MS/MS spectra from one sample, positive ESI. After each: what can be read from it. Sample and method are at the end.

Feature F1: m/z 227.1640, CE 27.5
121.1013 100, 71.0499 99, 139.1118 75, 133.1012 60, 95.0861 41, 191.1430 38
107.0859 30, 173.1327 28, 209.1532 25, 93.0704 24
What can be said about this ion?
Fragment formulas: 139.1118 C9H15O+, 133.1012 C10H13+, 121.1013 C9H13+, 71.0499 C4H7O+. C13H23O3+; most likely C13H22O3 as [M+H]+. No structure assigned.

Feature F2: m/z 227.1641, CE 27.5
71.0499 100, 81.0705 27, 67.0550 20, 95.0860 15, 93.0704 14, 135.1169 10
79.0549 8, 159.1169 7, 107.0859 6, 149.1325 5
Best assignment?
Fragments: 81.0705 C6H9+, 71.0499 C4H7O+, 67.0550 C5H7+. Composition C13H23O3+; not identified further.

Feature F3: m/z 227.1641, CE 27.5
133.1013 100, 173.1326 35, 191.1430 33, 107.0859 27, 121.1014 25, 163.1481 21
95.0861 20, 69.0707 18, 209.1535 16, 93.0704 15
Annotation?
Fragment formulas: 191.1430 C13H19O+, 173.1326 C13H17+, 163.1481 C12H19+, 133.1013 C10H13+, 121.1014 C9H13+, 107.0859 C8H11+. C13H23O3+; most likely C13H22O3 as [M+H]+. No structure assigned.
Candidates for C13H22O3 [M+H]+, with the chance of each: tridecane-2,7,12-trione, CC(=O)CCCCC(=O)CCCCC(C)=O: 0.21 | not listed: 0.79

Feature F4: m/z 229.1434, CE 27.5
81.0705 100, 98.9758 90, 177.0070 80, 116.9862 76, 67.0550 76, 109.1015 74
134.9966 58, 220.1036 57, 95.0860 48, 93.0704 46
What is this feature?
Peaks explained: 81.0705 C6H9+, 67.0550 C5H7+. Composition C12H21O4+; not identified further.

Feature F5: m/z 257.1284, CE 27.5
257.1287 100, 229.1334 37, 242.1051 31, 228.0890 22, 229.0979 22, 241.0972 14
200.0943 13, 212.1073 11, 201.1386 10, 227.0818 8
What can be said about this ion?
Main product ions: 241.0972 C14H13N2O2+, 229.1334 C14H17N2O+, 229.0979 C13H13N2O2+, 227.0818 C13H11N2O2+, 212.1073 C14H14NO+, 201.1386 C13H17N2+. Composition C15H17N2O2+; not identified further.

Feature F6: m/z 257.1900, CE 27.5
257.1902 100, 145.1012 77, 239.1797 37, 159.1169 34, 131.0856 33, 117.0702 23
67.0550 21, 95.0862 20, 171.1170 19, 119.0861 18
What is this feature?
Fragment formulas: 239.1797 C18H23+, 159.1169 C12H15+, 145.1012 C11H13+. Composition C18H25O+; not identified further.

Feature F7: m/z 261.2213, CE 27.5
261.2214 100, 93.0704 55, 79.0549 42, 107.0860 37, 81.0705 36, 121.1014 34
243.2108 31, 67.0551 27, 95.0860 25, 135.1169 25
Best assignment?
Fragment formulas: 107.0860 C8H11+, 93.0704 C7H9+, 79.0549 C6H7+. Composition C18H29O+; not identified further.

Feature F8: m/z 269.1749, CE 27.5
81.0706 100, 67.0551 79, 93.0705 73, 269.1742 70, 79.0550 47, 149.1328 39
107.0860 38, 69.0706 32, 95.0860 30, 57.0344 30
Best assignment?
Assigned ions: 93.0705 C7H9+, 81.0706 C6H9+, 67.0551 C5H7+. Composition C15H25O4+; not identified further.

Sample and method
Species named by the depositors: Causonis japonica
MS platform: Q Exactive
Dataset: Reference metabolome of Causonis japonica, several tissues, redundant spectra removed
